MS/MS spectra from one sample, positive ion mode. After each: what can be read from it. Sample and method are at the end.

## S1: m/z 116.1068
55.0180/12 [C3H3O+]  55.0545/19 [C4H7+]  56.0497/28 [C3H6N+]  56.9649/14  57.0337/42 [C3H5O+]  57.0700/254 [C4H9+]  58.0652/10  58.0733/11  59.0492/18 [C3H7O+]  60.0445/12 [C2H6NO+]
69.0335/10  69.0698/107 [C5H9+]  70.0650/191 [C4H8N+]  71.0490/41 [C4H7O+]  71.0854/22 [C5H11+]  72.0806/16 [C4H10N+]  73.0646/20 [C4H9O+]  74.0598/11 [C3H8NO+]  79.0540/25  81.0697/124 [C6H9+]
84.0443/12  85.0646/10  87.0677/16  88.0756/23 [C4H10NO+]  91.0539/27  97.0644/20  98.0598/17  98.0962/237 [C6H12N+]  99.0440/13  99.0801/31 [C6H11O+]
99.0997/13  116.1067/1000 [C6H14NO+ (precursor)]
ID: The ion is C6H14NO+. Elutes at 116 s.

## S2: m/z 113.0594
57.0337/33 [C3H5O+]  67.0542/164 [C5H7+]  68.0494/105  69.0334/554 [C4H5O+]  69.0697/58 [C5H9+]  70.0287/119  70.0367/17  71.0490/141 [C4H7O+]  72.9370/169  79.0540/43
84.0807/19  85.0283/28 [C4H5O2+]  85.0646/44 [C5H9O+]  90.9475/103  95.0124/62  95.0489/100 [C6H7O+]  95.0854/27  96.0077/62  96.0805/57  108.9581/34
113.0594/1000 [C6H9O2+ (precursor)]
ID: The ion is C6H9O2+. Elutes at 118 s.
Possible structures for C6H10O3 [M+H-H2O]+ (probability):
  0.14 (Hydroxyethyl)methacrylate, C=C(C)C(=O)OCCO
  0.86 something else

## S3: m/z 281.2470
55.0544/350 [C4H7+]  57.0700/349 [C4H9+]  67.0542/295 [C5H7+]  69.0698/858 [C5H9+]  71.0854/257 [C5H11+]  81.0697/612 [C6H9+]  83.0853/934 [C6H11+]  93.0697/204 [C7H9+]  95.0853/682 [C7H11+]  97.0646/134 [C6H9O+]
97.1010/1000 [C7H13+]  105.0696/188 [C8H9+]  107.0853/290 [C8H11+]  109.1010/497 [C8H13+]  111.1166/519 [C8H15+]  119.0853/251 [C9H11+]  121.1009/267 [C9H13+]  123.1166/297 [C9H15+]  125.1322/154 [C9H17+]  133.1008/381 [C10H13+]
135.1164/228 [C10H15+]  137.1323/134 [C10H17+]  147.1165/306 [C11H15+]  149.1320/223 [C11H17+]  151.1115/172 [C10H15O+]  161.1320/271  163.1475/182 [C12H19+]  165.1267/187 [C11H17O+]  175.1476/277  179.1432/151 [C12H19O+]
189.1635/138  193.1583/140 [C13H21O+]  221.2260/144 [C16H29+]  245.0805/132  245.2258/711 [C18H29+]  263.2363/529 [C18H31O+]
ID: The ion is C18H33O2+. Elutes at 118 s.

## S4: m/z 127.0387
53.0388/104 [C4H5+]  55.0544/27  67.0542/45  71.0489/30  79.0541/33  81.0333/835 [C5H5O+]  81.0697/273  82.0366/37  82.0650/51  83.0490/43 [C5H7O+]
85.0282/56 [C4H5O2+]  85.0507/49  85.0646/108  99.0438/47 [C5H7O2+]  109.0282/868 [C6H5O2+]  109.0646/95  110.0315/45  127.0388/1000 [C6H7O3+ (precursor)]
ID: The ion is C6H7O3+. Elutes at 117 s.

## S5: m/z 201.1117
67.0542/60 [C5H7+]  79.0541/174 [C6H7+]  81.0697/82 [C6H9+]  86.0962/31  91.0540/59 [C7H7+]  93.0697/195 [C7H9+]  95.0489/37  95.0853/74 [C7H11+]  97.0646/77 [C6H9O+]  109.0645/39
109.1009/184 [C8H13+]  119.0853/202 [C9H11+]  121.0644/55 [C8H9O+]  121.1009/121 [C9H13+]  123.0437/60 [C7H7O2+]  123.0801/105 [C8H11O+]  131.9740/54  137.0958/251 [C9H13O+]  139.1114/41 [C9H15O+]  141.0541/71 [C7H9O3+]
147.0801/278 [C10H11O+]  155.0959/34  156.0473/76  159.9689/31  165.0906/1000 [C10H13O2+]  166.0940/64  182.0527/59  183.0546/51  183.1013/650 [C10H15O3+]  184.1049/40
201.1115/534 [C10H17O4+ (precursor)]
ID: C10H17O4+; most likely C10H16O4 as [M+H]+. No structure assigned. Elutes at 120 s.

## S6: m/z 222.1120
58.0653/94 [C3H8N+]  60.0445/57 [C2H6NO+]  69.0334/116 [C4H5O+]  79.0541/60 [C6H7+]  82.0649/73 [C5H8N+]  84.0806/127 [C5H10N+]  86.0598/113 [C4H8NO+]  91.0540/88 [C7H7+]  96.0805/94 [C6H10N+]  97.0884/697
102.0911/50 [C5H12NO+]  107.0488/68 [C7H7O+]  107.0853/93 [C8H11+]  111.0438/208 [C6H7O2+]  117.0695/183 [C9H9+]  119.0489/74 [C8H7O+]  119.0852/101 [C9H11+]  120.0805/110 [C8H10N+]  121.0646/49 [C8H9O+]  133.0645/44 [C9H9O+]
134.0961/133 [C9H12N+]  135.0801/492 [C9H11O+]  138.0546/56 [C7H8NO2+]  139.0989/158  145.0645/187 [C10H9O+]  149.0231/74 [C8H5O3+]  149.0594/138 [C9H9O2+]  162.0909/402 [C10H12NO+]  163.0749/313 [C10H11O2+]  178.1223/84 [C11H16NO+]
180.1014/1000 [C10H14NO2+]  181.0853/105 [C10H13O3+]  181.1044/62  205.0491/84  205.0845/54 [C12H13O3+]  222.1119/795 [C12H16NO3+ (precursor)]
ID: The ion is C12H16NO3+. Elutes at 110 s.

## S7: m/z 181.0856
55.0180/88 [C3H3O+]  55.0544/122 [C4H7+]  67.0542/128 [C5H7+]  69.0334/132 [C4H5O+]  79.0541/289 [C6H7+]  81.0697/73 [C6H9+]  83.0490/128 [C5H7O+]  91.0540/124 [C7H7+]  93.0333/85 [C6H5O+]  93.0697/326 [C7H9+]
95.0489/394 [C6H7O+]  97.0282/333 [C5H5O2+]  97.0646/99 [C6H9O+]  107.0489/272 [C7H7O+]  107.0853/285 [C8H11+]  111.0438/139 [C6H7O2+]  111.9681/109  113.9635/89  117.0696/187 [C9H9+]  120.0442/114
121.0645/830 [C8H9O+]  121.1009/69  125.0232/87 [C6H5O3+]  135.0440/112 [C8H7O2+]  135.0803/1000 [C9H11O+]  137.0595/72 [C8H9O2+]  137.1070/790  139.0387/136 [C7H7O3+]  139.0750/119 [C8H11O2+]  145.0646/89 [C10H9O+]
151.0724/90  163.0387/171  163.0747/483 [C10H11O2+]  163.0865/145  163.1226/686  181.0849/539 [C10H13O3+ (precursor)]
ID: The ion is C10H13O3+. Elutes at 115 s.

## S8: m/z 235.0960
95.0490/73 [C6H7O+]  95.0853/57 [C7H11+]  105.0696/61 [C8H9+]  119.0854/63 [C9H11+]  123.0802/44 [C8H11O+]  131.0853/66 [C10H11+]  133.1009/45 [C10H13+]  139.0387/74 [C7H7O3+]  142.0771/45  144.0932/52
147.0801/58 [C10H11O+]  147.1164/75 [C11H15+]  157.1007/113 [C12H13+]  159.1163/125  161.0593/50 [C10H9O2+]  161.0957/213 [C11H13O+]  174.0672/104 [C11H10O2+•]  175.0750/321 [C11H11O2+]  175.1110/141  176.1192/51
179.1062/68 [C11H15O2+]  185.0594/165 [C12H9O2+]  185.0957/84  189.0905/370 [C12H13O2+]  189.1266/111  191.0699/227 [C11H11O3+]  191.1425/53  193.0490/49 [C10H9O4+]  193.1216/47  203.1059/87
207.0645/113 [C11H11O4+]  217.0491/63  217.0853/1000 [C13H13O3+]  217.1208/42  218.0889/67  235.0958/642 [C13H15O4+ (precursor)]
ID: C13H15O4+; most likely C13H14O4 as [M+H]+. No structure assigned. Elutes at 118 s.

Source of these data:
Instrument: Q Exactive
Preparation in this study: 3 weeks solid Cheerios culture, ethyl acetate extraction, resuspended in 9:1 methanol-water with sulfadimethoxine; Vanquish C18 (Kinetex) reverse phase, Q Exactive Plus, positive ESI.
Run type: pooled QC
Method: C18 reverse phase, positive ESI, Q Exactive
Project: Chemical and Genetic Fungal Diversity
MassIVE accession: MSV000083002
